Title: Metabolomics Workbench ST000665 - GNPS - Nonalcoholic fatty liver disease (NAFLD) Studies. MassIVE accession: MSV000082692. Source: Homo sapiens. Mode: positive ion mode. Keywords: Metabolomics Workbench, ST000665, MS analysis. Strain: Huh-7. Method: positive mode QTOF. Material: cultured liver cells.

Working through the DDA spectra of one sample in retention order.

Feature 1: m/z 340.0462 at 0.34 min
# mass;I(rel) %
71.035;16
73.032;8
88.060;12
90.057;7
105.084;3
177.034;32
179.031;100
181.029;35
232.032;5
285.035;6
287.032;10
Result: Unassigned.

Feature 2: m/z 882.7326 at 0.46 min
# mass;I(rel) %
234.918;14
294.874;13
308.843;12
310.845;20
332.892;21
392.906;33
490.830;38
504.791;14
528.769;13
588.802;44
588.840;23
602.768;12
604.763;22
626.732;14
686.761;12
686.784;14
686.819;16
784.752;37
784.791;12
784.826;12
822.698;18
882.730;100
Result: No annotation.

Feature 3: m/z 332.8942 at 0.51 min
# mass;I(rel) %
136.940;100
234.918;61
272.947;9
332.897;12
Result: Not annotated.

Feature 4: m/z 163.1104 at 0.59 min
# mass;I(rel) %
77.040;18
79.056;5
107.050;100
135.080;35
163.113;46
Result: The ion is C11H15O+.

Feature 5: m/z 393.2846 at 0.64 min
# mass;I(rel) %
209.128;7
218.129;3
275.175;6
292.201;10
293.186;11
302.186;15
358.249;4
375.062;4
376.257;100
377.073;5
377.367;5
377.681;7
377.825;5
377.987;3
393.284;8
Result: The ion is C21H37N4O3+.

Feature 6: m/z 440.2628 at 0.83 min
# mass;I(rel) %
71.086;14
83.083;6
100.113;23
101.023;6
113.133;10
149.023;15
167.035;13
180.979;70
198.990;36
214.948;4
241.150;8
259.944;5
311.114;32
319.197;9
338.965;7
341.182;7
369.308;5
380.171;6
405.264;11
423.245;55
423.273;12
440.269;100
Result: The ion is C20H42NO7S+.

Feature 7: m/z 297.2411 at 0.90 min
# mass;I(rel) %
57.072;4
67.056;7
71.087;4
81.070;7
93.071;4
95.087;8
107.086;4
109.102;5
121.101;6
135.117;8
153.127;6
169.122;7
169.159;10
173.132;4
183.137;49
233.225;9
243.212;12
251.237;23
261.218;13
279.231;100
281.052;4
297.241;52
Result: The ion is C18H33O3+.

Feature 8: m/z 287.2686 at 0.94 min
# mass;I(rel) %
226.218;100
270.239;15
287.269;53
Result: C16H35N2O2+; most likely C16H34N2O2 as [M+H]+. No structure assigned.
Chance of each structure for C16H34N2O2 [M+H]+: N-[2-(2-hydroxyethylamino)ethyl]dodecanamide, CCCCCCCCCCCC(=O)NCCNCCO: 46% | not listed: 54%

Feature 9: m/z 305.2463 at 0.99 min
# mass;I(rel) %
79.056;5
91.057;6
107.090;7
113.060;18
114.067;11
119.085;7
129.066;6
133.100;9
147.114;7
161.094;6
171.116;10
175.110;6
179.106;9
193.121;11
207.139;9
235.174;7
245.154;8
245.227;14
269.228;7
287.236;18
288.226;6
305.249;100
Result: The ion is C20H33O2+.

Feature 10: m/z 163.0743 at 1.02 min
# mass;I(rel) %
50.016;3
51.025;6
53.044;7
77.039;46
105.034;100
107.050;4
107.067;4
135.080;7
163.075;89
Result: The ion is C10H11O2+.
Chance of each structure: Allyl benzoate, C=CCOC(=O)c1ccccc1 as [M+H]+: 32% | Benzoylacetone, CC(=O)CC(=O)c1ccccc1 as [M+H]+: 7% | cyclopropyl benzoate, O=C(OC1CC1)c1ccccc1 as [M+H]+: 4% | 3-hydroxypropyl benzoate, O=C(OCCCO)c1ccccc1 as [M+H-H2O]+: 3% | 2-hydroxypropyl benzoate, CC(O)COC(=O)c1ccccc1 as [M+H-H2O]+: 3% | not listed: 51%

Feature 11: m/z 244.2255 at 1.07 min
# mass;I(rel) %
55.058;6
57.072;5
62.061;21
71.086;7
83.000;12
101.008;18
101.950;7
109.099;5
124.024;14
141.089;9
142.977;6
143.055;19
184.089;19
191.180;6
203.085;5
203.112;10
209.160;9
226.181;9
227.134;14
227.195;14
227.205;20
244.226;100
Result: Fragments are those of a N-acylethanolamine. Mass fits NAE 12:0, C14H29NO2, as [M+H]+.

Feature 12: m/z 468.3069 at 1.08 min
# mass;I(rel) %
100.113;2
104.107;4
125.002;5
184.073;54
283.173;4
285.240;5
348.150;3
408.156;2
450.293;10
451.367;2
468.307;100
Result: Level 3: LPC 14:0 | C22H46NO7P | [M+H]+.

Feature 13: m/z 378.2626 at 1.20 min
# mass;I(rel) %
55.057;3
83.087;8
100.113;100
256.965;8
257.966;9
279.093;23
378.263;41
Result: C22H36NO4+; most likely C22H35NO4 as [M+H]+. No structure assigned. Class: Benzene and substituted derivatives.

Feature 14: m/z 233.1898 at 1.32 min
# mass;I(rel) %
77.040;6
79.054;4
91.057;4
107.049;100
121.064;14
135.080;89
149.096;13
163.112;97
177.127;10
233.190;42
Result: Assigned ions: 163.112 C11H15O+, 135.080 C9H11O+, 121.064 C8H9O+, 107.049 C7H7O+. The ion is C16H25O+.

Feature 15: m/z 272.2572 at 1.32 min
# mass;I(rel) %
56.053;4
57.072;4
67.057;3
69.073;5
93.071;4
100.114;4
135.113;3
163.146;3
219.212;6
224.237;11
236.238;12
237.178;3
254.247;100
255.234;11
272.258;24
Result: Fragments: 255.234 C16H31O2+, 254.247 C16H32NO+, 236.238 C16H30N+, 224.237 C15H30N+, 219.212 C16H27+. C16H34NO2+; most likely C16H33NO2 as [M+H]+. No structure assigned.

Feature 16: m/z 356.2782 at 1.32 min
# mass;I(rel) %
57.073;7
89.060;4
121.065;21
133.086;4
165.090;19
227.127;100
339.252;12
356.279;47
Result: Fragments: 227.127 C12H19O4+, 121.065 C8H9O+. The ion is C20H38NO4+.

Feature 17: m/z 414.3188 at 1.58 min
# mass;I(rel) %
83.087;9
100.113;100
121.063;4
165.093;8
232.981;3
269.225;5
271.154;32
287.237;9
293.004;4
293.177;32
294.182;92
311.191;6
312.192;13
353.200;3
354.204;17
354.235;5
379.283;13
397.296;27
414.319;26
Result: Fragment formulas: 397.296 C23H41O5+, 379.283 C23H39O4+, 271.154 C14H23O5+, 83.087 C6H11+. The ion is C23H44NO5+.

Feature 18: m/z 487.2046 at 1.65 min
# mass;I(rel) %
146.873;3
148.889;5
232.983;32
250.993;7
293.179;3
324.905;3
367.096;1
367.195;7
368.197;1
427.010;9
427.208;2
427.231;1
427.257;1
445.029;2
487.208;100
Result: Unknown.

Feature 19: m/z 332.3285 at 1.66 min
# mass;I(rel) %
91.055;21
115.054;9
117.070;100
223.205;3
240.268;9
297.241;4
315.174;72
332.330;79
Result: [M]+ of C23H42N: Benzyl-dimethyl-tetradecylammonium, CCCCCCCCCCCCCC[N+](C)(C)Cc1ccccc1, or an isomer much like it.
Chance of each structure for C23H42N [M]+: Benzyl-dimethyl-tetradecylammonium, CCCCCCCCCCCCCC[N+](C)(C)Cc1ccccc1: 91% | not listed: 9%

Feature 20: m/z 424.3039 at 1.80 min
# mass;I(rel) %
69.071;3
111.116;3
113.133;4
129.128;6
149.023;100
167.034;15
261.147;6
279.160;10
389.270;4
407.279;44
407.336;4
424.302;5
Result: Peaks explained: 407.279 C24H39O5+, 279.160 C16H23O4+, 167.034 C8H7O4+, 149.023 C8H5O3+. C24H42NO5+; most likely C24H38O5 as [M+NH4]+. No structure assigned.

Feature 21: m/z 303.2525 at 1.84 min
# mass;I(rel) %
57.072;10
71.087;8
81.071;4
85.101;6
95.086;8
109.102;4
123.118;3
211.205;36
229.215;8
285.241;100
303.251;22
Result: MG 14:0, C17H34O4, [M+H]+ (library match).

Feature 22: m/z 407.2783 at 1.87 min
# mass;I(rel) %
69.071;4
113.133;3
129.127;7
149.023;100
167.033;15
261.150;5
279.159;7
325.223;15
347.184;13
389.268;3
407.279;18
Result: Tentative composition C24H39O5+. Co-elutes with 20, which gives this ion as a fragment: possibly formed in the source.

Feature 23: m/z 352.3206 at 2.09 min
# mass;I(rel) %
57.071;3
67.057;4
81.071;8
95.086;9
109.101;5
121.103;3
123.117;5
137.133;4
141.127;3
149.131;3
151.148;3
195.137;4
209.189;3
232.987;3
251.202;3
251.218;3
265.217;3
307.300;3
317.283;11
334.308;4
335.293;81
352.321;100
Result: Main product ions: 335.293 C22H39O2+, 317.283 C22H37O+, 109.101 C8H13+, 95.086 C7H11+. The ion is C22H42NO2+.

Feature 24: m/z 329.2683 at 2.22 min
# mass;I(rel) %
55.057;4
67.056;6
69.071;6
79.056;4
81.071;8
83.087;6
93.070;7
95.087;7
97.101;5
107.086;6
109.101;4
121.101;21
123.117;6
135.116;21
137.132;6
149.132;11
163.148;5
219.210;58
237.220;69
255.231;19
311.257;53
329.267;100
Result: Assigned ions: 237.220 C16H29O+, 219.210 C16H27+. The ion is C19H37O4+.

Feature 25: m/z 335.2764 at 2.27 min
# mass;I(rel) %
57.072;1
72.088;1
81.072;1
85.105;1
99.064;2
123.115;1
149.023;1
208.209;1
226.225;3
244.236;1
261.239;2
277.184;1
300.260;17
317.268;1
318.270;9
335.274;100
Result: Unassigned.
